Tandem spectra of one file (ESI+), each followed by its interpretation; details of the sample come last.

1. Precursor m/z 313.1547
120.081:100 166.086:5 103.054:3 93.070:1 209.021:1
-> Phe-Phe, NC(Cc1ccccc1)C(=O)NC(Cc1ccccc1)C(=O)O or a close isomer (C18H20N2O3, [M+H]+). Class: Carboxylic acids and derivatives. tR 7.2 min. CE 35.
Peak formulas, by exact mass: 166.086: C9H12NO2+; 120.081: C8H10N+
Structure candidates for C18H20N2O3 [M+H]+, most likely first: Phe-Phe, NC(Cc1ccccc1)C(=O)NC(Cc1ccccc1)C(=O)O, p=96%; other, p=4%

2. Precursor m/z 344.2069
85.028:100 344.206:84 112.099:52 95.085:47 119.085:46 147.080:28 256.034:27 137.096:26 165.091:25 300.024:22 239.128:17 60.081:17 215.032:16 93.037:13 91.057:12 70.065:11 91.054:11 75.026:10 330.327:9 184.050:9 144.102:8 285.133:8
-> Fragments are those of a acylcarnitine. Mass fits CAR 10:2;O2, C17H29NO6, as [M+H]+. The places of the oxygens and of any double bond are not determined. tR 7.2 min. CE 35.
Peak formulas, by exact mass: 344.206: C17H30NO6+ (precursor); 285.133: C14H21O6+ loss of C3H9N; 239.128: C13H19O4+; 165.091: C10H13O2+; 147.080: C10H11O+; 144.102: C7H14NO2+; 137.096: C9H13O+; 119.085: C9H11+; 95.085: C7H11+; 91.054: C7H7+; 85.028: C4H5O2+; 70.065: C4H8N+; 60.081: C3H10N+

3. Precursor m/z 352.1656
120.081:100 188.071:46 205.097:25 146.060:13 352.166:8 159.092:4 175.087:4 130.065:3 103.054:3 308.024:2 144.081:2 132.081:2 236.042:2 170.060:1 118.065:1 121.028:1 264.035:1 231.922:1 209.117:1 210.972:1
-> Putatively H-phe-trp-oh (C20H21N3O3, [M+H]+): NC(Cc1ccccc1)C(=O)NC(Cc1c[nH]c2ccccc12)C(=O)O Regioisomers cannot be ruled out by MS2. Belongs to Carboxylic acids and derivatives. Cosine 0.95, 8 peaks. tR 7.3 min. CE 35.
Peak formulas, by exact mass: 352.166: C20H22N3O3+ (precursor); 205.097: C11H13N2O2+; 188.071: C11H10NO2+; 175.087: C10H11N2O+; 159.092: C10H11N2+ tryptophan immonium; 146.060: C9H8NO+; 130.065: C9H8N+ indolylmethyl (quinolinium); 120.081: C8H10N+ phenylalanine immonium; 103.054: C8H7+

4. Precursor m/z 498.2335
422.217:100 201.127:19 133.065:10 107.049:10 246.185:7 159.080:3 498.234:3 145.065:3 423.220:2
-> Ion formula probably C24H36NO10+. Class: Organooxygen compounds. tR 7.3 min. CE 35.
Peak formulas, by exact mass: 498.234: C24H36NO10+ (precursor); 422.217: C22H32NO7+ loss of C2H4O3; 246.185: C16H24NO+; 201.127: C14H17O+; 133.065: C9H9O+; 107.049: C7H7O+

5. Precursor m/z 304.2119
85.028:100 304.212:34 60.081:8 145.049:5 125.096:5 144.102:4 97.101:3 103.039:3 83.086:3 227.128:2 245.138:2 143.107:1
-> Lipid: CAR 8:0;O (C15H29NO5, [M+H]+). Only the carbons, unsaturation and extra oxygens of the chain are known. tR 7.3 min. CE 35.
Peak formulas, by exact mass: 304.212: C15H30NO5+ (precursor); 145.049: C6H9O4+; 144.102: C7H14NO2+; 125.096: C8H13O+; 85.028: C4H5O2+; 60.081: C3H10N+

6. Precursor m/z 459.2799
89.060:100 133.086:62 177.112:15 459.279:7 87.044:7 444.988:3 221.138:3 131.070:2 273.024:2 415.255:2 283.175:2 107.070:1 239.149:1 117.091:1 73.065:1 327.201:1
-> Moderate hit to decaethylene glycol, OCCOCCOCCOCCOCCOCCOCCOCCOCCOCCO; C20H42O11 as [M+H]+. The formula is firmer than the structure. Belongs to Organic oxygen compounds > Organooxygen compounds. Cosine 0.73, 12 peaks. tR 7.3 min. CE 35.
Peak formulas, by exact mass: 459.279: C20H43O11+ (precursor); 415.255: C18H39O10+ loss of C2H4O; 327.201: C14H31O8+; 283.175: C12H27O7+; 239.149: C10H23O6+; 221.138: C10H21O5+; 177.112: C8H17O4+; 133.086: C6H13O3+; 131.070: C6H11O3+; 117.091: C6H13O2+; 107.070: C4H11O3+; 89.060: C4H9O2+; 87.044: C4H7O2+

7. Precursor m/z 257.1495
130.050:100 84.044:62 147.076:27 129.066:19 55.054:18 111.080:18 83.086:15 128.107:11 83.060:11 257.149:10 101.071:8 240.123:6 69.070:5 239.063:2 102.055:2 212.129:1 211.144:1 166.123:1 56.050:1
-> Likely formula C12H20N2O4 ([M+H]+, ion C12H21N2O4+). Class: Carboxylic acids and derivatives. tR 7.4 min. CE 35.
Peak formulas, by exact mass: 257.149: C12H21N2O4+ (precursor); 240.123: C12H18NO4+ loss of NH3; 147.076: C5H11N2O3+; 130.050: C5H8NO3+; 129.066: C5H9N2O2+; 128.107: C7H14NO+; 111.080: C7H11O+; 101.071: C4H9N2O+; 84.044: C4H6NO+; 83.086: C6H11+; 83.060: C4H7N2+; 69.070: C5H9+; 55.054: C4H7+
Structure candidates for C12H20N2O4 [M+H]+, most likely first: N(2)-[(2E)-3-methylhex-2-enoyl]-glutamine, CCCC(C)=CC(=O)NC(CCC(N)=O)C(=O)O, p=17%; 5-amino-2-(hept-2-enoylamino)-5-oxopentanoic acid, CCCCC=CC(=O)NC(CCC(N)=O)C(=O)O (in silico), p=6%; other, p=77%

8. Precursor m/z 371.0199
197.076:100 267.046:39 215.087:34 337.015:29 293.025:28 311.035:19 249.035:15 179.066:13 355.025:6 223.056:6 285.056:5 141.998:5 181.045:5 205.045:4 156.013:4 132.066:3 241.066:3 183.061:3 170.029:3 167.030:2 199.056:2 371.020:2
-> Unknown. tR 7.6 min. CE 35.

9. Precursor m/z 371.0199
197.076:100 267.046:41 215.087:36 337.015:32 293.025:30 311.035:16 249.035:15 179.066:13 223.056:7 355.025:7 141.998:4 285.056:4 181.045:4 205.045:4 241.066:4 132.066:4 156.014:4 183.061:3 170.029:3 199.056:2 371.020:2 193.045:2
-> No confident match or formula. tR 7.7 min. CE 35.

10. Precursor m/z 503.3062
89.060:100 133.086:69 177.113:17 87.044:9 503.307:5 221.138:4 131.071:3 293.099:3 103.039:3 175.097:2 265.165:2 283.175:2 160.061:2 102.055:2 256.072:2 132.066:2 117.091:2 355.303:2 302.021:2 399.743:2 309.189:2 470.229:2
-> Putatively undecaethylene glycol (C22H46O12, [M+H]+): OCCOCCOCCOCCOCCOCCOCCOCCOCCOCCOCCO. Belongs to Organooxygen compounds. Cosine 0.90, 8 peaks. tR 7.7 min. CE 35.
Peak formulas, by exact mass: 503.307: C22H47O12+ (precursor); 283.175: C12H27O7+; 265.165: C12H25O6+; 221.138: C10H21O5+; 177.113: C8H17O4+; 175.097: C8H15O4+; 133.086: C6H13O3+; 131.071: C6H11O3+; 117.091: C6H13O2+; 89.060: C4H9O2+; 87.044: C4H7O2+

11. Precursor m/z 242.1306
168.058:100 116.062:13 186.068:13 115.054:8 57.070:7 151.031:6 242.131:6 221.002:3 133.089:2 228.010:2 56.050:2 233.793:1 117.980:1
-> [M+H]+ of C13H20ClNO: threo-Dihydrobupropion, CC(NC(C)(C)C)C(O)c1cccc(Cl)c1. Class: Benzene and substituted derivatives. tR 7.7 min. CE 35.
Peak formulas, by exact mass: 242.131: C13H21ClNO+ (precursor); 186.068: C9H13ClNO+ loss of C4H8; 168.058: C9H11ClN+ loss of C4H10O; 116.062: C9H8+•; 115.054: C9H7+; 57.070: C4H9+
Structure candidates for C13H20ClNO [M+H]+, most likely first: threo-Dihydrobupropion, CC(NC(C)(C)C)C(O)c1cccc(Cl)c1, p=91%; other, p=9%

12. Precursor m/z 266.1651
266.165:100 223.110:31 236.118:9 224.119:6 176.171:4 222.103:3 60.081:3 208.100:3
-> Likely formula C17H19N3 ([M+H]+, ion C17H20N3+). tR 7.8 min. CE 35.
Peak formulas, by exact mass: 266.165: C17H20N3+ (precursor); 236.118: C15H14N3+ loss of C2H6; 224.119: C14H14N3+ loss of C3H6; 223.110: C14H13N3+•; 222.103: C14H12N3+ loss of C3H8; 60.081: C3H10N+

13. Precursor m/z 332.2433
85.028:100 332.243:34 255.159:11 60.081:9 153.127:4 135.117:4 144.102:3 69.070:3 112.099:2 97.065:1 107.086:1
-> acylcarnitine; CAR 10:0;O; C17H33NO5; [M+H]+. The places of the oxygens and of any double bond are not determined. tR 7.8 min. CE 35.
Peak formulas, by exact mass: 332.243: C17H34NO5+ (precursor); 255.159: C14H23O4+ loss of C3H11NO; 153.127: C10H17O+; 85.028: C4H5O2+; 60.081: C3H10N+

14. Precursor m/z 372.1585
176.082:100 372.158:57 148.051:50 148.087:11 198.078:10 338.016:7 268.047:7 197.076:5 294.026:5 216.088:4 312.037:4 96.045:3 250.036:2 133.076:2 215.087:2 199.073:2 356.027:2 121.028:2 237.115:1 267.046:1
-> C19H22ClN5O, seen as [M+H]+. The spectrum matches Trazodone, O=c1n(CCCN2CCN(c3cccc(Cl)c3)CC2)nc2ccccn12 (MSI level 2). Belongs to Organoheterocyclic compounds > Diazinanes. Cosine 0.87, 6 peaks. tR 7.8 min. CE 35.
Peak formulas, by exact mass: 372.158: C19H23ClN5O+ (precursor); 237.115: C13H18ClN2+; 176.082: C9H10N3O+; 148.087: C8H10N3+; 148.051: C7H6N3O+; 133.076: C8H9N2+; 96.045: C5H6NO+

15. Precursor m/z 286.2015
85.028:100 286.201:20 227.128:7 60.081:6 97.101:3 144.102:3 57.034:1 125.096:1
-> Composition C15H28NO4+; not identified further. Class: Fatty Acyls. tR 7.8 min. CE 35.
Peak formulas, by exact mass: 286.201: C15H28NO4+ (precursor); 227.128: C12H19O4+ loss of C3H9N; 85.028: C4H5O2+; 60.081: C3H10N+

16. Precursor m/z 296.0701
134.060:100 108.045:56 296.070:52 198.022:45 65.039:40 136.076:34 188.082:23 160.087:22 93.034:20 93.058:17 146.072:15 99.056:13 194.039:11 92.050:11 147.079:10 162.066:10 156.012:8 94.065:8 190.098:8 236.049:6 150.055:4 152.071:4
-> [M+H]+, C12H13N3O4S, CC(=O)Nc1ccc(S(=O)(=O)Nc2cc(C)on2)cc1, Acetyl-sulfamethoxazole [level 2] Regioisomers cannot be ruled out by MS2. Belongs to Benzene and substituted derivatives. tR 7.8 min. CE 35.
Peak formulas, by exact mass: 296.070: C12H14N3O4S+ (precursor); 236.049: C10H10N3O2S+ loss of C2H4O2; 198.022: C8H8NO3S+ loss of C4H6N2O; 194.039: C8H8N3OS+; 190.098: C10H12N3O+; 188.082: C10H10N3O+; 162.066: C8H8N3O+; 160.087: C9H10N3+; 156.012: C6H6NO2S+; 152.071: C8H10NO2+; 150.055: C8H8NO2+; 146.072: C8H8N3+; 136.076: C8H10NO+; 134.060: C8H8NO+; 108.045: C6H6NO+; 99.056: C4H7N2O+; 94.065: C6H8N+; 93.058: C6H7N+•; 93.034: C6H5O+; 92.050: C6H6N+; 65.039: C5H5+

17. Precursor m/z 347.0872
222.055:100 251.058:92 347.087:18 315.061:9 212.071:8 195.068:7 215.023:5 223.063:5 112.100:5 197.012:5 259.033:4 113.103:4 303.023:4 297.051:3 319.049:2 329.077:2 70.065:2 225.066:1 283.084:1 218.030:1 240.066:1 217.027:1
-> Likely formula C16H14N2O7 ([M+H]+, ion C16H15N2O7+). Class: Benzene and substituted derivatives. tR 8.0 min. CE 35.
Peak formulas, by exact mass: 347.087: C16H15N2O7+ (precursor); 315.061: C15H11N2O6+ loss of CH4O; 251.058: C15H9NO3+•; 222.055: C14H8NO2+; 212.071: C13H10NO2+
Structure candidates for C16H14N2O7 [M+H]+, most likely first: COC(=O)c1c(C)nc(CO)c(C(=O)O)c1-c1ccccc1[N+](=O)[O-], p=12%; COC(=O)c1c(C)nc(CO)c(C(=O)O)c1-c1cccc([N+](=O)[O-])c1 (in silico), p=3%; other, p=85%

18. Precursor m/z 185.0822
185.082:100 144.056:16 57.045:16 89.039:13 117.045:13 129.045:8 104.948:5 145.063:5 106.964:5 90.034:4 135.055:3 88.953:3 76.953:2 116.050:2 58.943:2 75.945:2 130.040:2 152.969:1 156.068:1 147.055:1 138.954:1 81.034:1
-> Composition C10H9N4+; not identified further. tR 8.0 min. CE 35.
Peak formulas, by exact mass: 185.082: C10H9N4+ (precursor); 145.063: C8H7N3+•; 144.056: C8H6N3+ loss of C2H3N; 130.040: C7H4N3+ loss of C3H5N; 129.045: C8H5N2+ loss of C2H4N2; 117.045: C7H5N2+ loss of C3H4N2; 116.050: C8H6N+ loss of C2H3N3; 90.034: C6H4N+ loss of C4H5N3; 89.039: C7H5+ loss of C3H4N4; 57.045: C2H5N2+

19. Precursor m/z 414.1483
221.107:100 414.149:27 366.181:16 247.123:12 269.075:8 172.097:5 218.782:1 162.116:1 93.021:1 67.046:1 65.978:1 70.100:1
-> Likely formula C21H23N3O4S ([M+H]+, ion C21H24N3O4S+). Class: Benzothiazepines. tR 8.0 min. CE 35.
Peak formulas, by exact mass: 414.149: C21H24N3O4S+ (precursor); 366.181: C21H24N3O3+ loss of OS; 269.075: C15H13N2OS+; 247.123: C17H15N2+; 221.107: C15H13N2+; 172.097: C8H14NO3+
Structure candidates for C21H23N3O4S [M+H]+, most likely first: O=C(O)COCCN1CCN(C2=Nc3ccccc3S(=O)c3ccccc32)CC1 (in silico), p=20%; other, p=80%

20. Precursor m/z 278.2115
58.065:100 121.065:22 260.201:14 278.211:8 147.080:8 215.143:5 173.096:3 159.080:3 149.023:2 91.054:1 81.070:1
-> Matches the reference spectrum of Venlafaxine. Formula C17H27NO2, ion [M+H]+, structure COc1ccc(C(CN(C)C)C2(O)CCCCC2)cc1. The isomer Zenidolol (Cc1ccc(OCC(O)C(C)NC(C)C)c2c1CCC2) fits about as well. Belongs to Phenol ethers. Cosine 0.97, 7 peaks. tR 8.0 min. CE 35.
Peak formulas, by exact mass: 278.211: C17H28NO2+ (precursor); 260.201: C17H26NO+ loss of H2O; 215.143: C15H19O+ loss of C2H9NO; 147.080: C10H11O+; 121.065: C8H9O+; 58.065: C3H8N+

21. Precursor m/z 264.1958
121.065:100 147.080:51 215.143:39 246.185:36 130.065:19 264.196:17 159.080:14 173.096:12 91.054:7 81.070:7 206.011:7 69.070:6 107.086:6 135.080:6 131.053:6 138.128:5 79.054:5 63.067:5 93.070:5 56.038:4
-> C16H25NO2, seen as [M+H]+. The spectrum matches N-Desmethylvenlafaxine, CNCC(c1ccc(OC)cc1)C1(O)CCCCC1 (MSI level 2). (Benzenoids > Phenol ethers). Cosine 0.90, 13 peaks. tR 8.1 min. CE 35.
Peak formulas, by exact mass: 264.196: C16H26NO2+ (precursor); 246.185: C16H24NO+ loss of H2O; 215.143: C15H19O+ loss of CH7NO; 147.080: C10H11O+; 138.128: C9H16N+; 135.080: C9H11O+; 121.065: C8H9O+; 107.086: C8H11+; 93.070: C7H9+; 91.054: C7H7+ benzyl/tropylium; 81.070: C6H9+; 79.054: C6H7+

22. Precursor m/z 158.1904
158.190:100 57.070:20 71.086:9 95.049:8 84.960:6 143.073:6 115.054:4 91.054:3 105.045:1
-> Composition C10H24N+; not identified further. Class: Organonitrogen compounds. tR 8.2 min. CE 35.
Peak formulas, by exact mass: 158.190: C10H24N+ (precursor); 71.086: C5H11+ loss of C5H13N; 57.070: C4H9+

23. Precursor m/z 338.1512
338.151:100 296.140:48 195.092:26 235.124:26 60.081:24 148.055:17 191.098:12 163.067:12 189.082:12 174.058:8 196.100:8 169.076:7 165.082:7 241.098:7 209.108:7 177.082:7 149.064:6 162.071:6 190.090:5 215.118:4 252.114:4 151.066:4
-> Likely formula C16H20FN3O4 ([M+H]+, ion C16H21FN3O4+). Class: Oxazinanes. tR 8.2 min. CE 35.
Peak formulas, by exact mass: 338.151: C16H21FN3O4+ (precursor); 296.140: C14H19FN3O3+ loss of C2H2O; 235.124: C13H16FN2O+; 215.118: C13H15N2O+; 209.108: C11H14FN2O+; 191.098: C11H12FN2+; 190.090: C11H11FN2+•; 189.082: C11H10FN2+; 177.082: C10H10FN2+; 174.058: C10H7FN2+•; 169.076: C11H9N2+; 165.082: C9H10FN2+; 163.067: C9H8FN2+; 162.071: C10H9FN+; 151.066: C8H8FN2+; 149.064: C9H8FN+•; 148.055: C9H7FN+; 60.081: C3H10N+

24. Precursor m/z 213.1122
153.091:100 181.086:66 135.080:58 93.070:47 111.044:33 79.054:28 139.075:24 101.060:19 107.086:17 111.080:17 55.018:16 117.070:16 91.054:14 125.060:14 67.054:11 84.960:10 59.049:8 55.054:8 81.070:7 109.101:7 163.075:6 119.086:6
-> Composition C11H17O4+; not identified further. tR 8.3 min. CE 35.
Peak formulas, by exact mass: 181.086: C10H13O3+ loss of CH4O; 163.075: C10H11O2+ loss of CH6O2; 153.091: C9H13O2+ loss of C2H4O2; 139.075: C8H11O2+ loss of C3H6O2; 135.080: C9H11O+ loss of C2H6O3; 125.060: C7H9O2+ loss of C4H8O2; 119.086: C9H11+ loss of C2H6O4; 117.070: C9H9+ loss of C2H8O4; 111.080: C7H11O+; 111.044: C6H7O2+; 109.101: C8H13+; 107.086: C8H11+; 101.060: C5H9O2+; 93.070: C7H9+; 91.054: C7H7+; 81.070: C6H9+; 79.054: C6H7+; 67.054: C5H7+; 59.049: C3H7O+; 55.054: C4H7+; 55.018: C3H3O+

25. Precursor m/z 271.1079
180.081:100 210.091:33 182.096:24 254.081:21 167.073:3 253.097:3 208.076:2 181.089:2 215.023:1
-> Level 2: 10,11-Dihydro-10,11-dihydroxycarbamazepine | C15H14N2O3 | [M+H]+ | NC(=O)N1c2ccccc2C(O)C(O)c2ccccc21 No standard was run, so an isomer is possible. Compound class: Organoheterocyclic compounds > Benzazepines. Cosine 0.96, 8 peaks. tR 8.4 min. CE 35.
Peak formulas, by exact mass: 254.081: C15H12NO3+ loss of NH3; 253.097: C15H13N2O2+ loss of H2O; 210.091: C14H12NO+ loss of CH3NO2; 208.076: C14H10NO+ loss of CH5NO2; 182.096: C13H12N+ loss of C2H3NO3; 180.081: C13H10N+ loss of C2H5NO3

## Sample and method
Mass spectrometer: Thermo Orbitrap ID-X tribrid
Run type: pooled QC
This injection: material: Blood (plasma); chromatography: Reversed phase; Thermo Accucore C18 (100 2.1mm, 2.6um)
Study: Metabolomics of COVID patients
Accession: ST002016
